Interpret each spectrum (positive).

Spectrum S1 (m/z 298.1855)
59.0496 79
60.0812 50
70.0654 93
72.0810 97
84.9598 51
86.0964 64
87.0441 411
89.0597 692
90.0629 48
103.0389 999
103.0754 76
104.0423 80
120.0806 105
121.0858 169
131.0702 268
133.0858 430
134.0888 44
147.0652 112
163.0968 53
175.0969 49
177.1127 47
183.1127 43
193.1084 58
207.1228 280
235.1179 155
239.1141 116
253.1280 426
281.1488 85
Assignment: C12H28NO7+; most likely C12H24O7 as [M+NH4]+. No structure assigned. (p = 0.94). RT 0.9 min.
Chance of each structure for C12H24O7 [M+NH4]+: CCOC(=O)COCCOCCOCCOCCO 48%; something else 52%
Annotated peaks: 59.0496 = C3H7O+; 87.0441 = C4H7O2+; 89.0597 = C4H9O2+; 103.0389 = C4H7O3+; 103.0754 = C5H11O2+; 121.0858 = C5H13O3+; 131.0702 = C6H11O3+; 147.0652 = C6H11O4+; 163.0968 = C7H15O4+; 177.1127 = C8H17O4+; 207.1228 = C9H19O5+ (C3H9NO2 lost); 235.1179 = C10H19O6+ (C2H9NO lost); 253.1280 = C10H21O7+ (C2H7N lost)

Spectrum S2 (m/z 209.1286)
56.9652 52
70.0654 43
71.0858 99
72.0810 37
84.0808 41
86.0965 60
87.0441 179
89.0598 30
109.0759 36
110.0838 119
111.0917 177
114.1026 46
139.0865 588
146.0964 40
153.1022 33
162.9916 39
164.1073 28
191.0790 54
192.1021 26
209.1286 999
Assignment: Best ion formula, uncertain: C11H17N2O2+. (p = 0.85). RT 0.9 min.
Annotated peaks: 70.0654 = C4H8N+; 71.0858 = C5H11+; 72.0810 = C4H10N+; 84.0808 = C5H10N+; 86.0965 = C5H12N+; 87.0441 = C4H7O2+; 109.0759 = C6H9N2+; 111.0917 = C6H11N2+ (C5H6O2 lost); 139.0865 = C7H11N2O+ (C4H6O lost); 146.0964 = C10H12N+ (CH5NO2 lost); 153.1022 = C8H13N2O+ (C3H4O lost); 164.1073 = C10H14NO+ (CH3NO lost); 192.1021 = C11H14NO2+ (NH3 lost); 209.1286 = C11H17N2O2+ (precursor)

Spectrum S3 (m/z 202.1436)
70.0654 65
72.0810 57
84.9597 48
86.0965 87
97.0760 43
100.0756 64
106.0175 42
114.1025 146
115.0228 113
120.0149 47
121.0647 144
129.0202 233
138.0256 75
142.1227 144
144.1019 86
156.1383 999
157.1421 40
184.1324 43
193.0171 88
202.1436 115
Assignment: C10H20NO3+; most likely C10H19NO3 as [M+H]+. No structure assigned. (p = 0.99). RT 0.9 min.
Annotated peaks: 70.0654 = C4H8N+; 72.0810 = C4H10N+; 86.0965 = C5H12N+; 100.0756 = C5H10NO+; 121.0647 = C8H9O+ (C2H11NO2 lost); 142.1227 = C8H16NO+ (C2H4O2 lost); 144.1019 = C7H14NO2+ (C3H6O lost); 156.1383 = C9H18NO+ (CH2O2 lost); 184.1324 = C10H18NO2+ (H2O lost); 202.1436 = C10H20NO3+ (precursor)

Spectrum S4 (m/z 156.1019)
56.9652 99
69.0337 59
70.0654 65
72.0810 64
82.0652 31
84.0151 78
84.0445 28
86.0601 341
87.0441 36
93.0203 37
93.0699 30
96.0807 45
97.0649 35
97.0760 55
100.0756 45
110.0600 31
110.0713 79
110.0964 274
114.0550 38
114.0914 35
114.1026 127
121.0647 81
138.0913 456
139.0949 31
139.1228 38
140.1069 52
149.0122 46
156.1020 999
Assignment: Ion formula C8H14NO2+; adduct and structure open. (p = 0.99). RT 0.9 min.
Chance of each structure for C8H13NO2 [M+H]+: Retronecine, OCC1=CCN2CCC(O)C12 11%; something else 89%
Annotated peaks: 69.0337 = C4H5O+ (C4H9NO lost); 70.0654 = C4H8N+ (C4H6O2 lost); 72.0810 = C4H10N+ (C4H4O2 lost); 82.0652 = C5H8N+ (C3H6O2 lost); 84.0445 = C4H6NO+ (C4H8O lost); 86.0601 = C4H8NO+ (C4H6O lost); 87.0441 = C4H7O2+ (C4H7N lost); 93.0699 = C7H9+ (CH5NO2 lost); 96.0807 = C6H10N+ (C2H4O2 lost); 97.0649 = C6H9O+ (C2H5NO lost); 100.0756 = C5H10NO+ (C3H4O lost); 110.0600 = C6H8NO+ (C2H6O lost); 110.0964 = C7H12N+ (CH2O2 lost); 114.0550 = C5H8NO2+ (C3H6 lost); 114.0914 = C6H12NO+ (C2H2O lost); 121.0647 = C8H9O+ (H2O + NH3 lost); 138.0913 = C8H12NO+ (H2O lost); 156.1020 = C8H14NO2+ (precursor)

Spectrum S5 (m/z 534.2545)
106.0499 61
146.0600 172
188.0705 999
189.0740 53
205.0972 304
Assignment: Ion formula C25H36N5O8+; adduct and structure open. (p = 0.90). RT 0.9 min.
Annotated peaks: 106.0499 = C3H8NO3+; 146.0600 = C9H8NO+; 188.0705 = C11H10NO2+; 205.0972 = C11H13N2O2+

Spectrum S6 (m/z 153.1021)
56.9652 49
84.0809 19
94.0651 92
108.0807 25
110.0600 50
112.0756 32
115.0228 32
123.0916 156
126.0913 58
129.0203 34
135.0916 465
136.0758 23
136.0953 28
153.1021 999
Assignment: C8H13N2O+; most likely C8H12N2O as [M+H]+. No structure assigned. (p = 0.89). RT 1.0 min.
Chance of each structure for C8H12N2O [M+H]+: (3,5,6-trimethylpyrazin-2-yl)methanol, Cc1nc(C)c(CO)nc1C 41%; (2,4,6-trimethylpyrimidin-5-yl)methanol, Cc1nc(C)c(CO)c(C)n1 9%; something else 50%
Annotated peaks: 84.0809 = C5H10N+ (C3H3NO lost); 94.0651 = C6H8N+ (C2H5NO lost); 108.0807 = C7H10N+ (CH3NO lost); 110.0600 = C6H8NO+ (C2H5N lost); 112.0756 = C6H10NO+ (C2H3N lost); 123.0916 = C7H11N2+ (CH2O lost); 126.0913 = C7H12NO+ (HCN lost); 135.0916 = C8H11N2+ (H2O lost); 136.0758 = C8H10NO+ (NH3 lost); 153.1021 = C8H13N2O+ (precursor)

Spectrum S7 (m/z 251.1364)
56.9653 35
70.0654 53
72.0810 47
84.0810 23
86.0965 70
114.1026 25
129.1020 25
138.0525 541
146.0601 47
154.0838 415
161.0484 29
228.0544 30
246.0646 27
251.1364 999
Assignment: C11H20N2NaO3+; most likely C11H20N2O3 as [M+Na]+. No structure assigned. Likely class: Carboxylic acids and derivatives. (p = 0.93). RT 1.0 min.
Chance of each structure for C11H20N2O3 [M+Na]+: Leucylproline, CC(C)CC(N)C(=O)N1CCCC1C(=O)O 14%; H-Ile-Pro-OH, CCC(C)C(N)C(=O)N1CCCC1C(=O)O 8%; Pro-ile, CCC(C)C(NC(=O)C1CCCN1)C(=O)O 6%; something else 72%
Annotated peaks: 70.0654 = C4H8N+; 72.0810 = C4H10N+; 84.0810 = C5H10N+; 86.0965 = C5H12N+; 129.1020 = C6H13N2O+; 138.0525 = C5H9NNaO2+; 146.0601 = C9H8NO+; 154.0838 = C6H13NNaO2+ (C5H7NO lost); 251.1364 = C11H20N2NaO3+ (precursor)

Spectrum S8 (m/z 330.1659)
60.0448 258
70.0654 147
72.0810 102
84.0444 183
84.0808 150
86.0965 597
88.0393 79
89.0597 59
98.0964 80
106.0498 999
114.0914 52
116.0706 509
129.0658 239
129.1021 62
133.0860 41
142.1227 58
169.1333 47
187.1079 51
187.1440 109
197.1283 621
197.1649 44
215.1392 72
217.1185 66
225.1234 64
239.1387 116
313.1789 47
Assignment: Ion formula C14H24N3O6+; adduct and structure open. (p = 1.00). RT 1.0 min.
Annotated peaks: 60.0448 = C2H6NO+; 70.0654 = C4H8N+; 72.0810 = C4H10N+; 84.0444 = C4H6NO+; 84.0808 = C5H10N+; 86.0965 = C5H12N+; 88.0393 = C3H6NO2+; 89.0597 = C4H9O2+; 98.0964 = C6H12N+; 106.0498 = C3H8NO3+; 114.0914 = C6H12NO+; 116.0706 = C5H10NO2+; 129.0658 = C5H9N2O2+; 129.1021 = C6H13N2O+; 142.1227 = C8H16NO+; 169.1333 = C9H17N2O+; 187.1079 = C8H15N2O3+; 187.1440 = C9H19N2O2+; 197.1283 = C10H17N2O2+; 197.1649 = C11H21N2O+; 215.1392 = C10H19N2O3+; 217.1185 = C9H17N2O4+; 225.1234 = C11H17N2O3+; 239.1387 = C12H19N2O3+ (C2H5NO3 lost)

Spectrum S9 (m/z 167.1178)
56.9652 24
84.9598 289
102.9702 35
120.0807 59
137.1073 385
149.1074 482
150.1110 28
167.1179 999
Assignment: Ion formula C9H15N2O+; adduct and structure open. (p = 0.99). RT 1.0 min.
Annotated peaks: 120.0807 = C8H10N+ (CH5NO lost); 137.1073 = C8H13N2+ (CH2O lost); 149.1074 = C9H13N2+ (H2O lost); 167.1179 = C9H15N2O+ (precursor)

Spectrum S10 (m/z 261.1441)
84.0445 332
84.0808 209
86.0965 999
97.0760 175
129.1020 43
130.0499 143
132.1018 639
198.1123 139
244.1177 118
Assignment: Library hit: gamma-Glutamylleucine; C11H20N2O5; [M+H]+; CC(C)CC(NC(=O)CCC(N)C(=O)O)C(=O)O. Stereochemistry is not determined. RT 1.0 min.
Annotated peaks: 84.0445 = C4H6NO+; 86.0965 = C5H12N+; 130.0499 = C5H8NO3+; 132.1018 = C6H14NO2+; 198.1123 = C10H16NO3+ (CH5NO2 lost); 244.1177 = C11H18NO5+ (NH3 lost)

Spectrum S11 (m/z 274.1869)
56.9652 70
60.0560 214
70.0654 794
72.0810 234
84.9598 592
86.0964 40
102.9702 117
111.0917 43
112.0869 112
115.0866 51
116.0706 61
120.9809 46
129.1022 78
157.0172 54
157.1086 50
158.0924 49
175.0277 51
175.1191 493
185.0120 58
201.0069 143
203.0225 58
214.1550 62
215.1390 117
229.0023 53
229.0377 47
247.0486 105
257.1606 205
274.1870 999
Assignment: C11H24N5O3+; most likely C11H23N5O3 as [M+H]+. No structure assigned. (p = 0.90). RT 1.0 min.
Chance of each structure for C11H23N5O3 [M+H]+: Arg-Val, CC(C)C(NC(=O)C(N)CCCNC(=N)N)C(=O)O 13%; something else 87%
Annotated peaks: 70.0654 = C4H8N+; 72.0810 = C4H10N+; 86.0964 = C5H12N+; 111.0917 = C6H11N2+; 112.0869 = C5H10N3+; 115.0866 = C5H11N2O+; 116.0706 = C5H10NO2+; 129.1022 = C6H13N2O+; 157.1086 = C6H13N4O+; 158.0924 = C6H12N3O2+; 175.1191 = C6H15N4O2+ (C5H9NO lost); 214.1550 = C10H20N3O2+ (CH4N2O lost); 215.1390 = C10H19N2O3+ (CH5N3 lost); 257.1606 = C11H21N4O3+ (NH3 lost); 274.1870 = C11H24N5O3+ (precursor)

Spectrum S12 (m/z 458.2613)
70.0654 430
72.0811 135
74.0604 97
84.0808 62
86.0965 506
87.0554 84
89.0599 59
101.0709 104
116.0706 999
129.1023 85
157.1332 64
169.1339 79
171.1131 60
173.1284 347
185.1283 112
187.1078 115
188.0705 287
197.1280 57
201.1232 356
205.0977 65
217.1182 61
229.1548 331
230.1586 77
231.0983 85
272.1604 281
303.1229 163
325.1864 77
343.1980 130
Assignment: C20H36N5O7+; most likely C20H35N5O7 as [M+H]+. No structure assigned. (p = 0.94). RT 1.0 min.
Annotated peaks: 70.0654 = C4H8N+; 72.0811 = C4H10N+; 74.0604 = C3H8NO+; 84.0808 = C5H10N+; 86.0965 = C5H12N+; 87.0554 = C3H7N2O+; 89.0599 = C4H9O2+; 101.0709 = C4H9N2O+; 116.0706 = C5H10NO2+; 129.1023 = C6H13N2O+; 157.1332 = C8H17N2O+; 169.1339 = C9H17N2O+; 171.1131 = C8H15N2O2+; 173.1284 = C8H17N2O2+; 185.1283 = C9H17N2O2+; 187.1078 = C8H15N2O3+; 188.0705 = C11H10NO2+; 197.1280 = C10H17N2O2+; 201.1232 = C9H17N2O3+; 205.0977 = C11H13N2O2+; 217.1182 = C9H17N2O4+; 229.1548 = C11H21N2O3+; 231.0983 = C9H15N2O5+; 272.1604 = C12H22N3O4+; 303.1229 = C17H19O5+; 325.1864 = C15H25N4O4+; 343.1980 = C15H27N4O5+

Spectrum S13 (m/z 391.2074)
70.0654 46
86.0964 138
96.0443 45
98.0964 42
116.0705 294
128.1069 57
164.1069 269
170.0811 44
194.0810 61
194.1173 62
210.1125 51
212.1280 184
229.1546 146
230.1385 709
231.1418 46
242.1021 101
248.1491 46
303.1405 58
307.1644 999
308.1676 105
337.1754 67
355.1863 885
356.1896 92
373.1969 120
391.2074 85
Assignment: C17H31N2O8+; most likely C17H30N2O8 as [M+H]+. No structure assigned. Likely class: Carboxylic acids and derivatives. (p = 0.98). RT 1.1 min.
Chance of each structure for C17H30N2O8 [M+H]+: CC(C)CC(NCC(=O)C(O)C(O)C(O)CO)C(=O)N1CCCC1C(=O)O (in silico) 15%; something else 85%
Annotated peaks: 70.0654 = C4H8N+; 86.0964 = C5H12N+; 96.0443 = C5H6NO+; 98.0964 = C6H12N+; 116.0705 = C5H10NO2+; 128.1069 = C7H14NO+; 164.1069 = C10H14NO+; 170.0811 = C8H12NO3+; 194.0810 = C10H12NO3+; 194.1173 = C11H16NO2+; 210.1125 = C11H16NO3+; 212.1280 = C11H18NO3+; 229.1546 = C11H21N2O3+; 230.1385 = C11H20NO4+; 242.1021 = C11H16NO5+; 248.1491 = C11H22NO5+; 307.1644 = C16H23N2O4+ (CH8O4 lost); 337.1754 = C17H25N2O5+ (3 H2O lost); 355.1863 = C17H27N2O6+ (2 H2O lost); 373.1969 = C17H29N2O7+ (H2O lost); 391.2074 = C17H31N2O8+ (precursor)

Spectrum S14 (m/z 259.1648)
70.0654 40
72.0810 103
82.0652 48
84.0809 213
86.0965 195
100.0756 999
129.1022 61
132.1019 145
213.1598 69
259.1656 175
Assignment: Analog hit: Thr-Ile | CCC(C)C(NC(=O)C(N)C(C)O)C(=O)O | [M+H]+ | delta +26.0157 | +C2H2. Formula C12H22N2O4, [M+H]+. Likely change: C2H2 more (two carbons and a double bond). The scaffold is a hypothesis. RT 1.1 min.
Annotated peaks: 70.0654 = C4H8N+; 72.0810 = C4H10N+; 82.0652 = C5H8N+; 84.0809 = C5H10N+; 86.0965 = C5H12N+; 100.0756 = C5H10NO+; 129.1022 = C6H13N2O+; 132.1019 = C6H14NO2+; 213.1598 = C11H21N2O2+ (CH2O2 lost); 259.1656 = C12H23N2O4+ (precursor)

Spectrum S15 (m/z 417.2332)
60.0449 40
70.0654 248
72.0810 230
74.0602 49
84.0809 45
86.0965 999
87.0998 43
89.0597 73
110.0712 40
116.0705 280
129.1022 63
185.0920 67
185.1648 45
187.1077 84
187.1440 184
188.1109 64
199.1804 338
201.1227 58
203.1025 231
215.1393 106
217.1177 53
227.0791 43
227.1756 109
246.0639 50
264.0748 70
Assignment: C18H33N4O7+; most likely C18H32N4O7 as [M+H]+. No structure assigned. Likely class: Polypeptides. (p = 0.93). RT 1.1 min.
Annotated peaks: 60.0449 = C2H6NO+; 70.0654 = C4H8N+; 72.0810 = C4H10N+; 74.0602 = C3H8NO+; 84.0809 = C5H10N+; 86.0965 = C5H12N+; 89.0597 = C4H9O2+; 110.0712 = C5H8N3+; 116.0705 = C5H10NO2+; 129.1022 = C6H13N2O+; 185.0920 = C8H13N2O3+; 185.1648 = C10H21N2O+; 187.1077 = C8H15N2O3+; 187.1440 = C9H19N2O2+; 199.1804 = C11H23N2O+; 201.1227 = C9H17N2O3+; 203.1025 = C8H15N2O4+; 215.1393 = C10H19N2O3+; 217.1177 = C9H17N2O4+; 227.1756 = C12H23N2O2+

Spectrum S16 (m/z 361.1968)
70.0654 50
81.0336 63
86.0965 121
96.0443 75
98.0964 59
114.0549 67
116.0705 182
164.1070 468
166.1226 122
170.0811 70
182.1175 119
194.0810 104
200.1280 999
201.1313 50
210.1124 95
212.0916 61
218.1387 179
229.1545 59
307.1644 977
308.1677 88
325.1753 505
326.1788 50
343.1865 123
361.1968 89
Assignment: C16H29N2O7+; most likely C16H28N2O7 as [M+H]+. No structure assigned. (p = 0.78). RT 1.1 min.
Annotated peaks: 70.0654 = C4H8N+; 81.0336 = C5H5O+; 86.0965 = C5H12N+; 96.0443 = C5H6NO+; 98.0964 = C6H12N+; 114.0549 = C5H8NO2+; 116.0705 = C5H10NO2+; 164.1070 = C10H14NO+; 166.1226 = C10H16NO+; 170.0811 = C8H12NO3+; 182.1175 = C10H16NO2+; 194.0810 = C10H12NO3+; 200.1280 = C10H18NO3+; 210.1124 = C11H16NO3+; 212.0916 = C10H14NO4+; 218.1387 = C10H20NO4+; 229.1545 = C11H21N2O3+; 307.1644 = C16H23N2O4+ (3 H2O lost); 325.1753 = C16H25N2O5+ (2 H2O lost); 343.1865 = C16H27N2O6+ (H2O lost); 361.1968 = C16H29N2O7+ (precursor)

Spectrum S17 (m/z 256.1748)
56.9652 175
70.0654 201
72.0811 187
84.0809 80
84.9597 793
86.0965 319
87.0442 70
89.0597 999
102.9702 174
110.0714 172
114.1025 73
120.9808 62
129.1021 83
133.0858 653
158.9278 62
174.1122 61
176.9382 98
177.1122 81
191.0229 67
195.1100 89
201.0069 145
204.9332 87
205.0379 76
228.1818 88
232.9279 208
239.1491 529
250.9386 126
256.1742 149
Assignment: Ion formula C10H26NO6+; adduct and structure open. (p = 1.00). RT 1.1 min.
Annotated peaks: 87.0442 = C4H7O2+; 89.0597 = C4H9O2+; 174.1122 = C8H16NO3+ (C2H10O3 lost); 177.1122 = C8H17O4+ (C2H9NO2 lost); 239.1491 = C10H23O6+ (NH3 lost); 256.1742 = C10H26NO6+ (precursor)

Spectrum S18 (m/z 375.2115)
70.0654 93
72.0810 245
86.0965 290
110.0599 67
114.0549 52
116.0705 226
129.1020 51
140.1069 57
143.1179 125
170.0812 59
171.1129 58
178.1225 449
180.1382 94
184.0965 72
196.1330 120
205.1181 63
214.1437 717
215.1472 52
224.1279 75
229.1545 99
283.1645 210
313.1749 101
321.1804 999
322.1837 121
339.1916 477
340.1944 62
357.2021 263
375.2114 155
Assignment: C17H31N2O7+; most likely C17H30N2O7 as [M+H]+. No structure assigned. (p = 0.95). RT 1.1 min.
Annotated peaks: 70.0654 = C4H8N+; 72.0810 = C4H10N+; 86.0965 = C5H12N+; 110.0599 = C6H8NO+; 114.0549 = C5H8NO2+; 116.0705 = C5H10NO2+; 129.1020 = C6H13N2O+; 140.1069 = C8H14NO+; 143.1179 = C7H15N2O+; 170.0812 = C8H12NO3+; 171.1129 = C8H15N2O2+; 178.1225 = C11H16NO+; 180.1382 = C11H18NO+; 184.0965 = C9H14NO3+; 196.1330 = C11H18NO2+; 205.1181 = C8H17N2O4+; 214.1437 = C11H20NO3+; 224.1279 = C12H18NO3+; 229.1545 = C11H21N2O3+; 283.1645 = C14H23N2O4+ (C3H8O3 lost); 313.1749 = C15H25N2O5+ (C2H6O2 lost); 321.1804 = C17H25N2O4+ (3 H2O lost); 339.1916 = C17H27N2O5+ (2 H2O lost); 357.2021 = C17H29N2O6+ (H2O lost); 375.2114 = C17H31N2O7+ (precursor)

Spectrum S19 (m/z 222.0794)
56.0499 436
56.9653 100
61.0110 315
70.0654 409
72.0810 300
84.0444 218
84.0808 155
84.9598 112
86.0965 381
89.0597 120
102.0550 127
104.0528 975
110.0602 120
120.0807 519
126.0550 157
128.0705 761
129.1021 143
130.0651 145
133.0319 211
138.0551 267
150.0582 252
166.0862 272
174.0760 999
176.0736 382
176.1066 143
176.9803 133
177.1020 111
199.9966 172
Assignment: C8H16NO4S+; most likely C8H15NO4S as [M+H]+. No structure assigned. (p = 0.98). RT 1.1 min.
Annotated peaks: 56.0499 = C3H6N+; 61.0110 = C2H5S+; 70.0654 = C4H8N+; 72.0810 = C4H10N+; 84.0444 = C4H6NO+; 84.0808 = C5H10N+; 86.0965 = C5H12N+; 89.0597 = C4H9O2+; 102.0550 = C4H8NO2+; 104.0528 = C4H10NS+; 110.0602 = C6H8NO+; 120.0807 = C8H10N+; 126.0550 = C6H8NO2+ (C2H8O2S lost); 128.0705 = C6H10NO2+ (C2H6O2S lost); 133.0319 = C5H9O2S+ (C3H7NO2 lost); 138.0551 = C7H8NO2+ (CH8O2S lost); 150.0582 = C5H12NO2S+ (C3H4O2 lost); 174.0760 = C7H12NO4+ (CH4S lost); 176.0736 = C7H14NO2S+ (CH2O2 lost)

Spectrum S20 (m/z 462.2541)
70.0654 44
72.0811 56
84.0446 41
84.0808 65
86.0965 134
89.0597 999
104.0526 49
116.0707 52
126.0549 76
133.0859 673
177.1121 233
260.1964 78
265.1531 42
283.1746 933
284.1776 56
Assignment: C18H40NO12+; most likely C18H36O12 as [M+NH4]+. No structure assigned. Likely class: Organooxygen compounds. (p = 0.96). RT 1.2 min.
Chance of each structure for C18H36O12 [M+NH4]+: OCCOCCOCCOCCOCCOCCOC1OC(CO)C(O)C(O)C1O (in silico) 20%; something else 80%
Annotated peaks: 89.0597 = C4H9O2+; 177.1121 = C8H17O4+; 283.1746 = C12H27O7+

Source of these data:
Sample origin: Homo sapiens
MS platform: Q Exactive
Study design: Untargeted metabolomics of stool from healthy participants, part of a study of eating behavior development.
Clinical group: healthy
Extract: ethanol-water (9:1)
Material: stool
Method: C18 RP-UHPLC, Q Exactive, positive mode
Data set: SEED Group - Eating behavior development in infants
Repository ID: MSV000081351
